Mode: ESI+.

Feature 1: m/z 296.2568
93.0695: 6.6 C7H9+
95.0852: 22.1 C7H11+
97.1008: 5.3 C7H13+
107.0852: 10.5 C8H11+
109.1009: 26.3 C8H13+
119.0853: 7.6 C9H11+
121.1010: 24.7 C9H13+
123.1166: 12.3 C9H15+
127.1116: 41.2 C8H15O+
133.1011: 4.7 C10H13+
135.1167: 37.3 C10H15+
137.0961: 5.7 C9H13O+
137.1324: 9.7 C10H17+
139.0753: 5.0 C8H11O2+
147.1168: 5.9 C11H15+
149.1324: 16.8 C11H17+
151.1480: 7.4 C11H19+
153.1273: 13.7 C10H17O+
161.1323: 4.3 C12H17+
163.1115: 4.1
163.1481: 6.9 C12H19+
167.1428: 17.0 C11H19O+
169.1221: 23.5 C10H17O2+
173.1324: 4.2
177.1636: 4.4 C13H21+
181.1588: 4.9 C12H21O+
195.1743: 4.5 C13H23O+
233.2263: 55.8 C17H29+ (CH5NO2 lost)
243.2105: 21.4 C18H27+ (2 H2O + NH3 lost)
251.2365: 7.3 C17H31O+ (CH3NO lost)
261.2209: 44.0 C18H29O+ (H2O + NH3 lost)
279.2316: 100.0 C18H31O2+ (NH3 lost)
296.2579: 24.1 precursor
What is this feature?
The ion is C18H34NO2+. tR 894 s.

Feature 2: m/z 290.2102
95.0849: 1.2 C7H11+
108.0440: 1.8 C6H6NO+
109.1008: 1.4 C8H13+
119.0851: 1.7 C9H11+
178.1223: 4.0 C11H16NO+
192.1380: 3.4 C12H18NO+ (C6H10O lost)
194.1171: 3.0 C11H16NO2+ (C7H12 lost)
206.1537: 1.1 C13H20NO+ (C5H8O lost)
208.1330: 6.3 C12H18NO2+ (C6H10 lost)
262.2162: 24.9 C17H28NO+ (CO lost)
272.2007: 2.6 C18H26NO+ (H2O lost)
273.1845: 1.6 C18H25O2+ (NH3 lost)
290.2107: 100.0 precursor
Which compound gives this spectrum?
The ion is C18H28NO2+. tR 897 s.

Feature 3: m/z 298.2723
95.0852: 22.1 C7H11+
97.1009: 44.8 C7H13+
107.0853: 12.8 C8H11+
109.1010: 26.4 C8H13+
111.1166: 33.3 C8H15+
121.1011: 15.5 C9H13+
123.1167: 34.0 C9H15+
125.1324: 13.7 C9H17+
127.1116: 13.6 C8H15O+
133.1011: 17.0 C10H13+
135.1167: 11.7 C10H15+
137.1324: 11.2 C10H17+
141.1274: 65.3 C9H17O+
147.1168: 14.9 C11H15+
149.1324: 14.0 C11H17+
151.1117: 15.0 C10H15O+
151.1481: 8.3 C11H19+
161.1324: 16.2 C12H17+
163.1481: 13.8 C12H19+
165.1273: 17.4
165.1637: 9.0 C12H21+
167.1428: 9.9 C11H19O+
175.1480: 15.4
179.1430: 17.7
179.1793: 11.2 C13H23+
181.1587: 12.6 C12H21O+
189.1637: 10.4
193.1587: 13.4
207.1744: 11.0
235.2421: 17.3 C17H31+ (CH5NO2 lost)
245.2262: 68.8 C18H29+ (2 H2O + NH3 lost)
253.2523: 81.5 C17H33O+ (CH3NO lost)
263.2367: 69.6 C18H31O+ (H2O + NH3 lost)
270.2791: 8.4 C17H36NO+ (CO lost)
281.2473: 100.0 C18H33O2+ (NH3 lost)
298.2738: 48.9 precursor
What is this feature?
The ion is C18H36NO2+. tR 902 s.

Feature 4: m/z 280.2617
95.0851: 4.7 C7H11+
97.1008: 2.4 C7H13+
109.1009: 5.8 C8H13+
114.0912: 2.9 C6H12NO+
121.1010: 2.9 C9H13+
123.1166: 4.2 C9H15+
128.1069: 2.9 C7H14NO+
133.1011: 3.0 C10H13+
135.1167: 3.5 C10H15+
137.1324: 2.9 C10H17+
142.1225: 2.6 C8H16NO+
147.1167: 2.9 C11H15+
149.1323: 3.7 C11H17+
151.1481: 2.8 C11H19+
156.1382: 2.4 C9H18NO+
161.1325: 3.3
163.1481: 3.3 C12H19+
165.1636: 4.1 C12H21+
170.1538: 2.5 C10H20NO+
175.1480: 2.8
179.1793: 4.1 C13H23+
184.1695: 2.5 C11H22NO+ (C7H12 lost)
189.1636: 2.4
198.1850: 2.2 C12H24NO+ (C6H10 lost)
221.2260: 2.3 C16H29+ (C2H5NO lost)
245.2260: 32.4 C18H29+ (H2O + NH3 lost)
263.2366: 47.9 C18H31O+ (NH3 lost)
280.2631: 100.0 precursor
What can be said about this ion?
The ion is C18H34NO+. Likely class: Fatty Acyls. tR 911 s.

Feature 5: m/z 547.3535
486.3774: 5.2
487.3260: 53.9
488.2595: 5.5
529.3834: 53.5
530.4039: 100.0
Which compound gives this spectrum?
No confident match or formula. tR 959 s.

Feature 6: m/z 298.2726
93.0695: 12.4 C7H9+
95.0851: 89.3 C7H11+
97.1008: 56.9 C7H13+
107.0852: 15.0 C8H11+
109.1009: 62.1 C8H13+
111.0802: 11.3 C7H11O+
111.1165: 33.6 C8H15+
119.0853: 17.8 C9H11+
121.1010: 21.7 C9H13+
123.1166: 44.3 C9H15+
125.1323: 10.6 C9H17+
133.1010: 33.3 C10H13+
135.1166: 16.1 C10H15+
137.0959: 14.8 C9H13O+
137.1323: 41.5 C10H17+
141.1273: 25.4 C9H17O+
147.1167: 26.9 C11H15+
149.1323: 18.1 C11H17+
151.1116: 18.3 C10H15O+
151.1480: 13.9 C11H19+
155.1429: 100.0 C10H19O+
161.1323: 25.3 C12H17+
163.1480: 20.1 C12H19+
165.1271: 19.7
165.1635: 13.3 C12H21+
175.1479: 20.2
179.1427: 15.5
179.1791: 15.1 C13H23+
189.1636: 13.2
235.2417: 21.9 C17H31+ (CH5NO2 lost)
245.2259: 77.9 C18H29+ (2 H2O + NH3 lost)
253.2522: 54.1 C17H33O+ (CH3NO lost)
263.2364: 67.2 C18H31O+ (H2O + NH3 lost)
280.2630: 13.9 C18H34NO+ (H2O lost)
281.2469: 42.7 C18H33O2+ (NH3 lost)
298.2738: 21.8 precursor
Annotation?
The ion is C18H36NO2+. Likely class: Fatty Acyls. tR 967 s.

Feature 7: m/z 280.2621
95.0852: 6.7 C7H11+
97.1008: 3.5 C7H13+
109.1009: 7.7 C8H13+
114.0912: 3.9 C6H12NO+
121.1011: 3.9 C9H13+
123.1167: 5.6 C9H15+
128.1069: 4.2 C7H14NO+
133.1010: 4.0 C10H13+
135.1167: 4.6 C10H15+
137.1324: 3.5 C10H17+
142.1227: 3.8 C8H16NO+
147.1168: 4.5 C11H15+
149.1324: 5.3 C11H17+
151.1481: 4.4 C11H19+
156.1382: 2.9 C9H18NO+
161.1323: 4.3
163.1481: 4.0 C12H19+
165.1637: 6.2 C12H21+
170.1539: 2.6 C10H20NO+
175.1480: 3.7
179.1793: 6.0 C13H23+
184.1696: 3.3 C11H22NO+ (C7H12 lost)
189.1636: 2.7
198.1852: 2.7 C12H24NO+ (C6H10 lost)
221.2264: 3.5 C16H29+ (C2H5NO lost)
245.2261: 43.6 C18H29+ (H2O + NH3 lost)
263.2366: 64.0 C18H31O+ (NH3 lost)
280.2632: 100.0 precursor
What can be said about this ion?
The ion is C18H34NO+. Likely class: Fatty Acyls. tR 976 s.

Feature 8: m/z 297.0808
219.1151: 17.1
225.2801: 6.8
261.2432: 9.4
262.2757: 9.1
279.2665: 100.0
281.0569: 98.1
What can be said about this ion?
No confident match or formula. tR 984 s.

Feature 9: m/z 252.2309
95.0852: 10.2 C7H11+
97.1008: 3.7 C7H13+
100.0754: 3.1 C5H10NO+
109.1009: 9.1 C8H13+
114.0911: 5.7 C6H12NO+
119.0853: 2.7 C9H11+
121.1010: 6.1 C9H13+
123.1166: 8.6 C9H15+
125.0959: 3.0 C8H13O+
128.1068: 5.6 C7H14NO+
133.1010: 5.1 C10H13+
135.1166: 6.8 C10H15+
137.1323: 9.4 C10H17+
139.1117: 3.5 C9H15O+
142.1226: 5.9 C8H16NO+
147.1167: 5.7
149.1324: 2.9 C11H17+
151.1481: 6.6 C11H19+
153.1274: 2.9 C10H17O+ (C6H13N lost)
156.1381: 5.7 C9H18NO+ (C7H12 lost)
161.1323: 6.1
170.1537: 4.2 C10H20NO+ (C6H10 lost)
175.1480: 2.7 C13H19+ (C3H11NO lost)
193.1949: 4.9 C14H25+ (C2H5NO lost)
217.1949: 52.1 C16H25+ (H2O + NH3 lost)
235.2054: 62.9 C16H27O+ (NH3 lost)
252.2318: 100.0 precursor
Annotation?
The ion is C16H30NO+. Likely class: Fatty Acyls. tR 986 s.

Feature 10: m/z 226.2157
95.0852: 5.7 C7H11+
97.0645: 2.9 C6H9O+
97.1008: 6.4 C7H13+
100.0753: 4.8 C5H10NO+
107.0853: 2.8 C8H11+
109.1009: 6.2 C8H13+
111.0802: 3.7 C7H11O+
111.1166: 7.0 C8H15+
114.0911: 8.2 C6H12NO+
121.1010: 6.3 C9H13+
123.1167: 2.5 C9H15+
125.0959: 4.2 C8H13O+
125.1324: 1.9 C9H17+
128.1068: 6.7 C7H14NO+ (C7H14 lost)
135.1167: 9.7
139.1117: 3.8 C9H15O+ (C5H13N lost)
142.1226: 4.2 C8H16NO+ (C6H12 lost)
149.1324: 4.8 C11H17+ (C3H11NO lost)
153.1274: 2.6 C10H17O+ (C4H11N lost)
156.1382: 3.2 C9H18NO+ (C5H10 lost)
170.1538: 2.8 C10H20NO+ (C4H8 lost)
191.1793: 37.5 C14H23+ (H2O + NH3 lost)
209.1899: 30.2 C14H25O+ (NH3 lost)
226.2162: 100.0 precursor
Best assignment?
The ion is C14H28NO+. tR 993 s.

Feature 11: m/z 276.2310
91.0538: 12.5 C7H7+
95.0852: 2.4 C7H11+
97.1008: 1.6 C7H13+
105.0695: 6.0 C8H9+
109.1009: 1.2 C8H13+
117.0697: 8.9 C9H9+
119.0853: 3.6 C9H11+
121.1009: 1.2 C9H13+
123.1167: 1.0 C9H15+
131.0854: 18.4 C10H11+
133.1010: 2.0 C10H13+
137.1324: 2.1 C10H17+
143.0855: 1.5 C11H11+
145.1011: 7.2 C11H13+
147.1167: 2.2 C11H15+
149.1325: 1.6 C11H17+
157.1011: 4.0
159.1167: 8.5 C12H15+
161.1323: 2.1 C12H17+
163.1480: 3.1 C12H19+
171.1167: 7.2
173.1322: 1.2 C13H17+
175.1479: 1.5 C13H19+
185.1322: 1.7
198.1848: 1.1 C12H24NO+ (C6H6 lost)
241.1948: 6.0 C18H25+ (H2O + NH3 lost)
259.2054: 24.7 C18H27O+ (NH3 lost)
276.2317: 100.0 precursor
What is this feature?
The ion is C18H30NO+. tR 995 s.

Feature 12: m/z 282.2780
95.0851: 2.1 C7H11+
97.1007: 3.5 C7H13+
100.0752: 2.1 C5H10NO+
109.1007: 1.8 C8H13+
111.0803: 1.3 C7H11O+
111.1164: 3.1 C8H15+
114.0912: 3.4 C6H12NO+
121.1011: 2.0 C9H13+
123.1169: 1.5 C9H15+
125.0961: 1.1 C8H13O+
125.1317: 0.9 C9H17+
128.1068: 3.0 C7H14NO+
135.1164: 3.4 C10H15+
137.1327: 1.3 C10H17+
139.1117: 1.7 C9H15O+
142.1225: 2.4 C8H16NO+
149.1321: 2.6 C11H17+
151.1476: 0.9 C11H19+
153.1272: 1.2 C10H17O+
156.1381: 2.4 C9H18NO+
163.1478: 2.1
165.1631: 1.0 C12H21+
167.1422: 1.1 C11H19O+
170.1536: 1.9 C10H20NO+
177.1633: 2.6
184.1694: 1.5 C11H22NO+ (C7H14 lost)
191.1795: 1.3
198.1850: 2.3 C12H24NO+ (C6H12 lost)
212.1999: 1.4 C13H26NO+ (C5H10 lost)
246.2286: 1.5
247.2422: 13.9 C18H31+ (H2O + NH3 lost)
264.2398: 2.1
265.2525: 15.3 C18H33O+ (NH3 lost)
266.0198: 1.6
282.2785: 100.0 precursor
What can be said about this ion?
Level 3: C18H35NO | [M+H]+ | FA 18:1 amide or isomer. tR 1014 s.

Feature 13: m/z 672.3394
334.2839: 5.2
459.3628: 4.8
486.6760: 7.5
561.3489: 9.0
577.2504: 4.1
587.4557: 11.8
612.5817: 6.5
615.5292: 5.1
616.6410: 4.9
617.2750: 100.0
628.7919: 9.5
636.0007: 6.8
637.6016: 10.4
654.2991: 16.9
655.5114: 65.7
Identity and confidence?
Unassigned. tR 1048 s.

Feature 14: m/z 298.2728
95.0851: 17.6 C7H11+
97.1009: 14.2 C7H13+
109.1009: 15.9 C8H13+
111.1165: 10.5 C8H15+
121.1011: 6.8 C9H13+
123.1167: 15.0 C9H15+
133.1007: 5.1 C10H13+
135.1166: 5.9 C10H15+
137.1323: 10.1 C10H17+
142.1228: 4.5 C8H16NO+
147.1166: 6.3 C11H15+
149.1324: 7.2 C11H17+
151.1118: 6.9 C10H15O+
151.1481: 9.3 C11H19+
155.1427: 6.7
161.1321: 8.5 C12H17+
163.1482: 8.9 C12H19+
165.1273: 8.5
165.1636: 11.3 C12H21+
175.1483: 6.2
179.1430: 7.1
179.1794: 10.9 C13H23+
189.1635: 5.2
193.1577: 4.1
194.1045: 4.1
235.2420: 12.9
245.2260: 67.2 C18H29+ (2 H2O + NH3 lost)
253.2521: 6.5
263.2365: 100.0 C18H31O+ (H2O + NH3 lost)
280.2632: 77.4 C18H34NO+ (H2O lost)
281.2471: 24.1 C18H33O2+ (NH3 lost)
298.2739: 42.2 precursor
Best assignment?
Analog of FA 18:2; mass difference +17.0265, +H3N. That gives C18H36NO2+. The formula is firmer than the structure. tR 1049 s.

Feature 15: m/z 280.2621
95.0852: 18.0 C7H11+
97.1007: 7.4 C7H13+
100.0753: 4.8 C5H10NO+
107.0851: 4.3 C8H11+
109.1009: 17.6 C8H13+
111.1165: 4.6 C8H15+
114.0911: 8.6 C6H12NO+
119.0852: 5.0 C9H11+
121.1011: 9.0 C9H13+
123.1166: 13.3 C9H15+
128.1068: 7.8 C7H14NO+
133.1011: 7.9 C10H13+
135.1167: 10.1 C10H15+
137.1322: 7.0 C10H17+
142.1227: 5.5 C8H16NO+
147.1167: 9.8 C11H15+
149.1323: 11.6 C11H17+
151.1482: 7.1 C11H19+
156.1383: 5.6 C9H18NO+
161.1324: 9.5
163.1481: 7.4 C12H19+
165.1638: 9.9 C12H21+
170.1540: 4.6 C10H20NO+
175.1480: 7.7
179.1792: 8.7 C13H23+
184.1693: 5.2 C11H22NO+ (C7H12 lost)
189.1632: 5.8
198.1853: 4.3 C12H24NO+ (C6H10 lost)
219.2109: 4.2 C16H27+ (C2H7NO lost)
221.2264: 6.5 C16H29+ (C2H5NO lost)
245.2261: 71.4 C18H29+ (H2O + NH3 lost)
263.2366: 93.6 C18H31O+ (NH3 lost)
280.2631: 100.0 precursor
Which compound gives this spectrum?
The ion is C18H34NO+. Possibly an in-source product of scan 14. tR 1050 s.

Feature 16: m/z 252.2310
95.0852: 11.2 C7H11+
97.1008: 4.3 C7H13+
100.0754: 3.5 C5H10NO+
109.1009: 9.7 C8H13+
114.0911: 6.1 C6H12NO+
119.0853: 3.2 C9H11+
121.1010: 6.4 C9H13+
123.1166: 9.8 C9H15+
128.1068: 6.4 C7H14NO+
133.1011: 6.3 C10H13+
135.1167: 8.3 C10H15+
137.1324: 11.5 C10H17+
139.1116: 3.2 C9H15O+
142.1226: 5.8 C8H16NO+
147.1167: 7.6
149.1324: 3.5 C11H17+
151.1480: 9.7 C11H19+
156.1382: 5.7 C9H18NO+ (C7H12 lost)
161.1324: 6.8
170.1538: 3.9 C10H20NO+ (C6H10 lost)
175.1480: 3.3 C13H19+ (C3H11NO lost)
191.1792: 3.1 C14H23+ (C2H7NO lost)
193.1949: 5.7 C14H25+ (C2H5NO lost)
217.1949: 59.7 C16H25+ (H2O + NH3 lost)
235.2054: 73.2 C16H27O+ (NH3 lost)
252.2318: 100.0 precursor
What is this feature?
The ion is C16H30NO+. tR 1053 s.

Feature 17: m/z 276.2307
121.1011: 3.3 C9H13+
133.1010: 2.5 C10H13+
135.1166: 6.9 C10H15+
145.1009: 1.6 C11H13+
147.1166: 5.2 C11H15+
149.1323: 6.8 C11H17+
159.1165: 2.9 C12H15+
161.1324: 7.3 C12H17+
163.1481: 3.8 C12H19+
175.1479: 6.2 C13H19+
185.1320: 1.7
217.1947: 2.5 C16H25+ (C2H5NO lost)
231.2102: 3.2 C17H27+ (CH3NO lost)
241.1947: 12.9 C18H25+ (H2O + NH3 lost)
259.2053: 39.0 C18H27O+ (NH3 lost)
276.2319: 100.0 precursor
Which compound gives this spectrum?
The ion is C18H30NO+. tR 1066 s.

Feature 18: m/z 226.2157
95.0852: 3.1 C7H11+
97.0644: 1.6 C6H9O+
97.1008: 3.2 C7H13+
100.0753: 2.7 C5H10NO+
107.0853: 1.3 C8H11+
109.1009: 3.8 C8H13+
111.0803: 2.3 C7H11O+
111.1166: 3.9 C8H15+
114.0911: 4.5 C6H12NO+
121.1010: 3.4 C9H13+
123.1167: 1.5 C9H15+
125.0959: 2.2 C8H13O+
125.1323: 1.1 C9H17+
128.1068: 3.8 C7H14NO+ (C7H14 lost)
135.1167: 5.5
139.1117: 1.9 C9H15O+ (C5H13N lost)
142.1226: 2.9 C8H16NO+ (C6H12 lost)
149.1324: 2.7 C11H17+ (C3H11NO lost)
153.1273: 1.6 C10H17O+ (C4H11N lost)
156.1382: 2.2 C9H18NO+ (C5H10 lost)
170.1537: 1.9 C10H20NO+ (C4H8 lost)
191.1793: 26.8 C14H23+ (H2O + NH3 lost)
209.1899: 23.2 C14H25O+ (NH3 lost)
226.2162: 100.0 precursor
Which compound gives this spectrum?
The ion is C14H28NO+. Likely class: Fatty Acyls. tR 1072 s.

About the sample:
Species: Homo sapiens
MS platform: LTQ Orbitrap Velos
Material: Calu-3 2B4 cells
Treatment: MERS-CoV expressing RFP infection
Method: lipidomics, positive mode
Time: 7 hours
Title: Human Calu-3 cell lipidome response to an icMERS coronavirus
